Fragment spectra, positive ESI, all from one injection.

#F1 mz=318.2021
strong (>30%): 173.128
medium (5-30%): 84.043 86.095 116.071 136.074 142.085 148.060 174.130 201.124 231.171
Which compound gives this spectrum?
C14H28N3O5+; most likely C14H27N3O5 as [M+H]+. No structure assigned. Class: Carboxylic acids and derivatives. Confidence 0.96. RT = 104 s.
Candidates for C14H27N3O5 [M+H]+, with the chance of each: Ser-Leu-Val, CC(C)CC(NC(=O)C(N)CO)C(=O)NC(C(=O)O)C(C)C, p=0.19; Ser-Ile-Val, CCC(C)C(NC(=O)C(N)CO)C(=O)NC(C(=O)O)C(C)C, p=0.11; not listed, p=0.70
Peak assignments: 231.171 C11H23N2O3+ loss of C3H5NO2; 201.124 C9H17N2O3+ loss of C5H11NO2; 173.128 C8H17N2O2+ loss of C6H11NO3; 148.060 C5H10NO4+ loss of C9H18N2O; 142.085 C7H12NO2+ loss of C7H16N2O3; 136.074 C8H10NO+ loss of C6H18N2O4; 116.071 C5H10NO2+; 86.095 C5H12N+; 84.043 C4H6NO+

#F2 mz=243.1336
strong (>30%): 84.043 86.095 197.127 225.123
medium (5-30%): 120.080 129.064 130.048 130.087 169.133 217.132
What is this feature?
C11H19N2O4+; most likely C11H18N2O4 as [M+H]+. No structure assigned. Class: Carboxylic acids and derivatives. Confidence 0.95. RT = 105 s.
Candidates for C11H18N2O4 [M+H]+, with the chance of each: CC(C)CC1NC(=O)C(CCC(=O)O)NC1=O, p=0.38; Pyroglutamylleucine, CC(C)CC(NC(=O)C1CCC(=O)N1)C(=O)O, p=0.06; 3-(5-butan-2-yl-3,6-dioxopiperazin-2-yl)propanoic acid, CCC(C)C1NC(=O)C(CCC(=O)O)NC1=O, p=0.06; not listed, p=0.50
Peak assignments: 225.123 C11H17N2O3+ loss of H2O; 197.127 C10H17N2O2+ loss of CH2O2; 169.133 C9H17N2O+ loss of C2H2O3; 130.087 C6H12NO2+ loss of C5H7NO2; 130.048 C5H8NO3+ loss of C6H11NO; 129.064 C5H9N2O2+ loss of C6H10O2; 120.080 C8H10N+ loss of C3H9NO4; 86.095 C5H12N+ loss of C6H7NO4; 84.043 C4H6NO+ loss of C7H13NO3

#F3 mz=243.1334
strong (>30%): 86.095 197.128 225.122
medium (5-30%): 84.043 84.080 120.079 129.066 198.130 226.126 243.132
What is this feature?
C11H19N2O4+; most likely C11H18N2O4 as [M+H]+. No structure assigned. Confidence 0.81. RT = 109 s.
Candidates for C11H18N2O4 [M+H]+, with the chance of each: 3-(5-butan-2-yl-3,6-dioxopiperazin-2-yl)propanoic acid, CCC(C)C1NC(=O)C(CCC(=O)O)NC1=O, p=0.07; PyroglutamylIsoleucine, CCC(C)C(NC(=O)C1CCC(=O)N1)C(=O)O, p=0.06; Pyroglutamylleucine, CC(C)CC(NC(=O)C1CCC(=O)N1)C(=O)O, p=0.05; not listed, p=0.82
Peak assignments: 243.132 C11H19N2O4+ (precursor); 225.122 C11H17N2O3+ loss of H2O; 197.128 C10H17N2O2+ loss of CH2O2; 129.066 C5H9N2O2+ loss of C6H10O2; 120.079 C8H10N+ loss of C3H9NO4; 86.095 C5H12N+ loss of C6H7NO4; 84.080 C5H10N+ loss of C6H9NO4; 84.043 C4H6NO+ loss of C7H13NO3

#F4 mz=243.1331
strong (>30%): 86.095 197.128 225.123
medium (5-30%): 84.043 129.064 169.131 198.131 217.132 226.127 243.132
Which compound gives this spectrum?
C11H19N2O4+; most likely C11H18N2O4 as [M+H]+. No structure assigned. Class: Carboxylic acids and derivatives. Confidence 0.88. RT = 110 s.
Peak assignments: 243.132 C11H19N2O4+ (precursor); 225.123 C11H17N2O3+ loss of H2O; 197.128 C10H17N2O2+ loss of CH2O2; 169.131 C9H17N2O+ loss of C2H2O3; 129.064 C5H9N2O2+ loss of C6H10O2; 86.095 C5H12N+ loss of C6H7NO4; 84.043 C4H6NO+ loss of C7H13NO3

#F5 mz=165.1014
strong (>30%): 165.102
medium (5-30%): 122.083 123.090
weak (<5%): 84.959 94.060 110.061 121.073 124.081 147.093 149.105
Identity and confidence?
C9H13N2O+; most likely C9H12N2O as [M+H]+. No structure assigned. Class: Diazines. Confidence 0.97. RT = 110 s.
Peak assignments: 165.102 C9H13N2O+ (precursor); 147.093 C9H11N2+ loss of H2O; 123.090 C7H11N2+ loss of C2H2O; 110.061 C6H8NO+ loss of C3H5N

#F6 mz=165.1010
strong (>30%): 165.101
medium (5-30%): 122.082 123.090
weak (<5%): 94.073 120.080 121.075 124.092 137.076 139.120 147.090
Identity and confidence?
C9H13N2O+; most likely C9H12N2O as [M+H]+. No structure assigned. Class: Diazines. Confidence 0.98. RT = 111 s.
Peak assignments: 165.101 C9H13N2O+ (precursor); 147.090 C9H11N2+ loss of H2O; 123.090 C7H11N2+ loss of C2H2O; 121.075 C7H9N2+ loss of C2H4O; 120.080 C8H10N+ loss of CH3NO

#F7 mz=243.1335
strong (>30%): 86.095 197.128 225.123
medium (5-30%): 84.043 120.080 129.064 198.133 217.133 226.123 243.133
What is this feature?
C11H19N2O4+; most likely C11H18N2O4 as [M+H]+. No structure assigned. Confidence 0.81. RT = 112 s.
Candidates for C11H18N2O4 [M+H]+, with the chance of each: 3-(5-butan-2-yl-3,6-dioxopiperazin-2-yl)propanoic acid, CCC(C)C1NC(=O)C(CCC(=O)O)NC1=O, p=0.07; PyroglutamylIsoleucine, CCC(C)C(NC(=O)C1CCC(=O)N1)C(=O)O, p=0.06; Pyroglutamylleucine, CC(C)CC(NC(=O)C1CCC(=O)N1)C(=O)O, p=0.05; not listed, p=0.82
Peak assignments: 243.133 C11H19N2O4+ (precursor); 225.123 C11H17N2O3+ loss of H2O; 197.128 C10H17N2O2+ loss of CH2O2; 129.064 C5H9N2O2+ loss of C6H10O2; 120.080 C8H10N+ loss of C3H9NO4; 86.095 C5H12N+ loss of C6H7NO4; 84.043 C4H6NO+ loss of C7H13NO3

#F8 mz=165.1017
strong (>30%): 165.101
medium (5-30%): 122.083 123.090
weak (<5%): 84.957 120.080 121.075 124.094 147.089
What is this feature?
C9H13N2O+; most likely C9H12N2O as [M+H]+. No structure assigned. Class: Diazines. Confidence 1.00. RT = 112 s.
Peak assignments: 165.101 C9H13N2O+ (precursor); 121.075 C7H9N2+ loss of C2H4O; 120.080 C8H10N+ loss of CH3NO

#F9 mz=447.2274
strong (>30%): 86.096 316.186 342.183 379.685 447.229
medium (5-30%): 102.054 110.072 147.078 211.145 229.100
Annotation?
C19H35N4O6S+; most likely C19H34N4O6S as [M+H]+. No structure assigned. Confidence 0.96. RT = 113 s.
Candidates for C19H34N4O6S [M+H]+, with the chance of each: CSCCC(N)C(=O)N1CCCC1C(=O)NC(CC(C)C)C(=O)NC(CO)C(=O)O (in silico), p=0.08; CCC(C)C(NC(=O)C1CCCN1C(=O)C(N)CCSC)C(=O)NC(CO)C(=O)O (in silico), p=0.07; not listed, p=0.85
Peak assignments: 211.145 C11H19N2O2+; 147.078 C5H11N2O3+; 110.072 C5H8N3+; 102.054 C4H8NO2+; 86.096 C5H12N+

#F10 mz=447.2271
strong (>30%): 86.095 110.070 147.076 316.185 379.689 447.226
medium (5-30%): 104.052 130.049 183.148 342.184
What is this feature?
C19H35N4O6S+; most likely C19H34N4O6S as [M+H]+. No structure assigned. Confidence 0.95. RT = 114 s.
Candidates for C19H34N4O6S [M+H]+, with the chance of each: CSCCC(N)C(=O)N1CCCC1C(=O)NC(CC(C)C)C(=O)NC(CO)C(=O)O (in silico), p=0.08; CCC(C)C(NC(=O)C1CCCN1C(=O)C(N)CCSC)C(=O)NC(CO)C(=O)O (in silico), p=0.07; not listed, p=0.85
Peak assignments: 447.226 C19H35N4O6S+ (precursor); 342.184 C16H28N3O3S+ loss of C3H7NO3; 183.148 C10H19N2O+; 147.076 C5H11N2O3+; 130.049 C5H8NO3+; 110.070 C5H8N3+; 104.052 C4H10NS+; 86.095 C5H12N+

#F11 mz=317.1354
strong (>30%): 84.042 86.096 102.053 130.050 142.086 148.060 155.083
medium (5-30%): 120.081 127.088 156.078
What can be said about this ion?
C13H21N2O7+; most likely C13H20N2O7 as [M+H]+. No structure assigned. Class: Carboxylic acids and derivatives. Confidence 0.92. RT = 122 s.
Peak assignments: 155.083 C7H11N2O2+ loss of C6H10O5; 148.060 C5H10NO4+ loss of C8H11NO3; 142.086 C7H12NO2+ loss of C6H9NO5; 130.050 C5H8NO3+ loss of C8H13NO4; 127.088 C6H11N2O+ loss of C7H10O6; 120.081 C8H10N+ loss of C5H11NO7; 102.053 C4H8NO2+; 86.096 C5H12N+

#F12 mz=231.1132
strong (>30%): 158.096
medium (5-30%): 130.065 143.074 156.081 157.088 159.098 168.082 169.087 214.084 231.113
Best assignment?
Tentative: Tetrahydroharman-3-carboxylic acid (C13H14N2O2, [M+H]+), CC1NC(C(=O)O)Cc2c1[nH]c1ccccc21, or a close isomer. Compound class: Alkaloids and derivatives / Harmala alkaloids. RT = 122 s.
Peak assignments: 231.113 C13H15N2O2+ (precursor); 214.084 C13H12NO2+ loss of NH3; 168.082 C12H10N+ loss of CH5NO2; 158.096 C11H12N+ loss of C2H3NO2; 156.081 C11H10N+ loss of C2H5NO2; 130.065 C9H8N+ loss of C4H7NO2

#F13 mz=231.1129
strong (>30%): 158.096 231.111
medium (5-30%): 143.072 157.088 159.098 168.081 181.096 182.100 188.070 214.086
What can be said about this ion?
Tentative: Tetrahydroharman-3-carboxylic acid (C13H14N2O2, [M+H]+), CC1NC(C(=O)O)Cc2c1[nH]c1ccccc21, or a close isomer. Class: Alkaloids and derivatives > Harmala alkaloids. RT = 123 s.
Peak assignments: 231.111 C13H15N2O2+ (precursor); 214.086 C13H12NO2+ loss of NH3; 188.070 C11H10NO2+ loss of C2H5N; 168.081 C12H10N+ loss of CH5NO2; 158.096 C11H12N+ loss of C2H3NO2

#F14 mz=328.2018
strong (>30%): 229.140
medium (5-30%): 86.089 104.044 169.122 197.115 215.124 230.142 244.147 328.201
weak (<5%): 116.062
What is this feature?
Unassigned. RT = 130 s

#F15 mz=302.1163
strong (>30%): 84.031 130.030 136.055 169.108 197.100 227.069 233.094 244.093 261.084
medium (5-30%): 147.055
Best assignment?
Unknown. RT = 132 s

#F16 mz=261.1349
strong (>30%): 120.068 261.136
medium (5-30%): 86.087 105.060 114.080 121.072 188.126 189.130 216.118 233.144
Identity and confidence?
No annotation. RT = 170 s

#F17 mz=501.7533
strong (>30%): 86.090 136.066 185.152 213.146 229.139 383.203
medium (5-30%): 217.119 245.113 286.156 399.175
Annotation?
Unassigned. RT = 171 s

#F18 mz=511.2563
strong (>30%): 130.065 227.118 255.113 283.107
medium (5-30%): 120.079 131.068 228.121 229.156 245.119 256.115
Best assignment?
C27H35N4O6+; most likely C27H34N4O6 as [M+H]+. No structure assigned. Confidence 0.94. RT = 182 s.
Peak assignments: 283.107 C16H15N2O3+; 255.113 C15H15N2O2+; 229.156 C11H21N2O3+; 227.118 C14H15N2O+; 130.065 C9H8N+; 120.079 C8H10N+

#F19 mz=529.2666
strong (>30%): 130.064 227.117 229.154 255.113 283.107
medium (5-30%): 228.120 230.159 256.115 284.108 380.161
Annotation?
The ion is C27H37N4O7+. This ion alone may not settle the call. Confidence 0.93. RT = 182 s.
Peak assignments: 283.107 C16H15N2O3+; 255.113 C15H15N2O2+; 229.154 C11H21N2O3+; 227.117 C14H15N2O+; 130.064 C9H8N+

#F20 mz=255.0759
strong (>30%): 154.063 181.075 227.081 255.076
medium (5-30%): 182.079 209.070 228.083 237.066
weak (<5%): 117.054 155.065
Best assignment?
The ion is C14H11N2O3+. Confidence 1.00. RT = 190 s.
Peak assignments: 255.076 C14H11N2O3+ (precursor); 237.066 C14H9N2O2+ loss of H2O; 227.081 C13H11N2O2+ loss of CO; 209.070 C13H9N2O+ loss of CH2O2; 181.075 C12H9N2+ loss of C2H2O3; 154.063 C11H8N+ loss of C3H3NO3

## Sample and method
Species: Enterococcus faecalis
Mass spectrometer: maXis 4G
Extract: solid-phase extraction, methanol eluate
Medium: tryptic soy broth
Material: culture supernatant
Project: AMG Bloom Attack
